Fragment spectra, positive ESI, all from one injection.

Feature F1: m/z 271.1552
INTENSE, above 33% of base peak: 123.0919 [C7H11N2+ (loss of C8H8N2O)]. MODERATE, 8-33%: 114.0917 [C6H12NO+ (loss of C9H7N3)], 124.0954, 271.1553 [precursor]. FAINT, below 8%: 106.0655 [C7H8N+ (loss of C8H11N3O)], 108.0685, 149.0710 [C8H9N2O+ (loss of C7H10N2)].
-> Ion formula probably C15H19N4O+. (p = 0.70). Eluted at 55 s.
Candidates for C15H18N4O [M+H]+, with the chance of each: 1,3-bis(5-amino-2-methylphenyl)urea, Cc1ccc(N)cc1NC(=O)Nc1cc(N)ccc1C (0.45); 1,3-bis(3-amino-4-methylphenyl)urea, Cc1ccc(NC(=O)Nc2ccc(C)c(N)c2)cc1N (0.05); 1,3-bis(3-amino-2-methylphenyl)urea, Cc1c(N)cccc1NC(=O)Nc1cccc(N)c1C (0.03); none of these (0.47)

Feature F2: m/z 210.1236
INTENSE, above 33% of base peak: 175.0865 [C10H11N2O+ (loss of H2O + NH3)], 193.0970 [C10H13N2O2+ (loss of NH3)]. MODERATE, 8-33%: 149.0709 [C8H9N2O+ (loss of C2H7NO)], 176.0900, 192.0766, 194.1004, 210.1235 [precursor]. FAINT, below 8%: 160.0630, 192.1129 [C10H14N3O+ (loss of H2O)].
-> C10H16N3O2+; most likely C10H15N3O2 as [M+H]+. No structure assigned. Likely class: Benzene and substituted derivatives. (p = 0.99). Eluted at 37 s.

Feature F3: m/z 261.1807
INTENSE, above 33% of base peak: 114.0916 [C6H12NO+ (loss of C6H13NO3)], 158.1175 [C8H16NO2+ (loss of C4H9NO2)], 261.1806 [precursor]. FAINT, below 8%: 100.0760 [C5H10NO+ (loss of C7H15NO3)], 112.0760 [C6H10NO+ (loss of C6H15NO3)], 115.0949, 159.1210.
-> C12H25N2O4+; most likely C12H24N2O4 as [M+H]+. No structure assigned. (p = 0.97). Eluted at 39 s.
Candidates for C12H24N2O4 [M+H]+, with the chance of each: [O-][N+]1(CCOCCN2CCOCC2)CCOCC1 (in silico) (0.12); none of these (0.88)

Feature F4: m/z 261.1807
INTENSE, above 33% of base peak: 114.0916 [C6H12NO+ (loss of C6H13NO3)], 158.1176 [C8H16NO2+ (loss of C4H9NO2)], 261.1807 [precursor]. FAINT, below 8%: 100.0761 [C5H10NO+ (loss of C7H15NO3)], 112.0760 [C6H10NO+ (loss of C6H15NO3)], 115.0950, 155.0702, 159.1211.
-> C12H25N2O4+; most likely C12H24N2O4 as [M+H]+. No structure assigned. (p = 0.97). Eluted at 64 s.
Candidates for C12H24N2O4 [M+H]+, with the chance of each: [O-][N+]1(CCOCCN2CCOCC2)CCOCC1 (in silico) (0.12); none of these (0.88)

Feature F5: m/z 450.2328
INTENSE, above 33% of base peak: 155.0702, 433.2064 [C20H33O10+ (loss of NH3)]. MODERATE, 8-33%: 111.0456 [C6H7O2+], 114.0925, 126.0238, 156.0762, 173.0831, 217.1103 [C13H15NO2+•], 289.2120, 389.1865, 434.2108. FAINT, below 8%: 158.1188 [C8H16NO2+], 270.0677.
-> The ion is C20H36NO10+. Likely class: Carboxylic acids and derivatives. (p = 0.99). Eluted at 61 s.

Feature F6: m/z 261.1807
INTENSE, above 33% of base peak: 114.0916 [C6H12NO+ (loss of C6H13NO3)], 158.1176 [C8H16NO2+ (loss of C4H9NO2)], 261.1807 [precursor]. FAINT, below 8%: 100.0761 [C5H10NO+ (loss of C7H15NO3)], 112.0760 [C6H10NO+ (loss of C6H15NO3)], 115.0949, 159.1210.
-> C12H25N2O4+; most likely C12H24N2O4 as [M+H]+. No structure assigned. (p = 0.97). Eluted at 54 s.
Candidates for C12H24N2O4 [M+H]+, with the chance of each: [O-][N+]1(CCOCCN2CCOCC2)CCOCC1 (in silico) (0.12); none of these (0.88)

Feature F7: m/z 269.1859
INTENSE, above 33% of base peak: 269.1856 [precursor]. MODERATE, 8-33%: 94.0655 [C6H8N+ (loss of C8H17NO3)], 114.0916 [C6H12NO+ (loss of C8H13NO2)], 138.0913 [C8H12NO+ (loss of C6H13NO2)]. FAINT, below 8%: 95.0687, 110.0967 [C7H12N+ (loss of C7H13NO3)], 120.0808 [C8H10N+ (loss of C6H15NO3)], 123.0918 [C7H11N2+ (loss of C7H14O3)], 132.1019 [C6H14NO2+ (loss of C8H11NO)], 139.0947, 156.1745 [C10H22N+ (loss of C4H3NO3)], 164.1071 [C10H14NO+ (loss of C4H11NO2)], 225.1596 [C12H21N2O2+ (loss of C2H4O)].
-> The ion is C14H25N2O3+. (p = 0.96). Eluted at 67 s.

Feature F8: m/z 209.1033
INTENSE, above 33% of base peak: 149.0710 [C8H9N2O+ (loss of CH4N2O)], 192.0767 [C9H10N3O2+ (loss of NH3)]. MODERATE, 8-33%: 175.0502, 193.0799. FAINT, below 8%: 121.0763 [C7H9N2+ (loss of C2H4N2O2)], 193.0973, 205.0556, 209.1036 [precursor].
-> The ion is C9H13N4O2+. (p = 1.00). Eluted at 52 s.
Candidates, with the chance of each: [3-(carbamoylamino)-4-methylphenyl]urea, Cc1ccc(NC(N)=O)cc1NC(N)=O as [M+H]+ (0.19); [3-(carbamoylamino)-2-methylphenyl]urea, Cc1c(NC(N)=O)cccc1NC(N)=O as [M+H]+ (0.06); (3-isocyanato-4-methylphenyl)urea, Cc1ccc(NC(N)=O)cc1N=C=O as [M+NH4]+ (0.05); none of these (0.70)

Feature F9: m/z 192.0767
INTENSE, above 33% of base peak: 149.0710 [C8H9N2O+ (loss of HNCO)], 175.0503 [C9H7N2O2+ (loss of NH3)], 192.0767 [precursor]. MODERATE, 8-33%: 106.0654 [C7H8N+ (loss of C2H2N2O2)], 121.0762 [C7H9N2+ (loss of C2HNO2)], 124.0759 [C7H10NO+ (loss of C2N2O)], 134.0477 [C7H6N2O+•], 135.0439 [C8H7O2+ (loss of CH3N3)], 147.0553 [C8H7N2O+ (loss of CH3NO)], 150.0746, 175.0862, 188.9245. FAINT, below 8%: 123.0920, 170.9730.
-> C9H10N3O2+; most likely C9H9N3O2 as [M+H]+. No structure assigned. (p = 0.91). Eluted at 51 s.

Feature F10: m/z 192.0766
INTENSE, above 33% of base peak: 149.0710 [C8H9N2O+ (loss of HNCO)], 175.0502 [C9H7N2O2+ (loss of NH3)], 192.0767 [precursor]. MODERATE, 8-33%: 106.0654 [C7H8N+ (loss of C2H2N2O2)], 121.0762 [C7H9N2+ (loss of C2HNO2)], 134.0475 [C7H6N2O+•], 135.0441 [C8H7O2+ (loss of CH3N3)], 147.0553 [C8H7N2O+ (loss of CH3NO)], 150.0746, 175.0861, 188.9245. FAINT, below 8%: 124.0760 [C7H10NO+ (loss of C2N2O)], 170.9734, 176.0540.
-> The ion is C9H10N3O2+. (p = 1.00). Eluted at 45 s.

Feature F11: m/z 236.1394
INTENSE, above 33% of base peak: 88.0763 [C4H10NO+ (loss of C8H8N2O)], 149.0710 [C8H9N2O+ (loss of C4H9NO)]. MODERATE, 8-33%: 213.9226, 236.1405 [precursor]. FAINT, below 8%: 89.0805, 90.0919 [C4H12NO+ (loss of C8H6N2O)], 114.0930, 155.0703, 201.9224, 218.0958.
-> C12H18N3O2+; most likely C12H17N3O2 as [M+H]+. No structure assigned. (p = 0.95). Eluted at 52 s.
Candidates for C12H17N3O2 [M+H]+, with the chance of each: N-(3-amino-4-methylphenyl)morpholine-4-carboxamide, Cc1ccc(NC(=O)N2CCOCC2)cc1N (0.23); N-(5-amino-2-methylphenyl)morpholine-4-carboxamide, Cc1ccc(N)cc1NC(=O)N1CCOCC1 (0.05); none of these (0.72)

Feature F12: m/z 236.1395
INTENSE, above 33% of base peak: 88.0762 [C4H10NO+ (loss of C8H8N2O)], 149.0710 [C8H9N2O+ (loss of C4H9NO)]. MODERATE, 8-33%: 213.9226, 236.1399 [precursor]. FAINT, below 8%: 89.0805, 155.0703, 169.9327, 183.9123, 193.0972 [C10H13N2O2+ (loss of C2H5N)], 201.9258, 231.9336.
-> C12H18N3O2+; most likely C12H17N3O2 as [M+H]+. No structure assigned. (p = 0.96). Eluted at 64 s.
Candidates for C12H17N3O2 [M+H]+, with the chance of each: N-(3-amino-4-methylphenyl)morpholine-4-carboxamide, Cc1ccc(NC(=O)N2CCOCC2)cc1N (0.23); N-(5-amino-2-methylphenyl)morpholine-4-carboxamide, Cc1ccc(N)cc1NC(=O)N1CCOCC1 (0.05); none of these (0.72)

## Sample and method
Source: Homo sapiens
MS platform: Q Exactive
Preparation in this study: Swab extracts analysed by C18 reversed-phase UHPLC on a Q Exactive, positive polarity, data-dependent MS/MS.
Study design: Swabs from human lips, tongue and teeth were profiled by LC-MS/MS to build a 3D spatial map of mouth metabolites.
Method: C18 RP-UHPLC, Q Exactive, positive mode
Material: mouth swab
Study: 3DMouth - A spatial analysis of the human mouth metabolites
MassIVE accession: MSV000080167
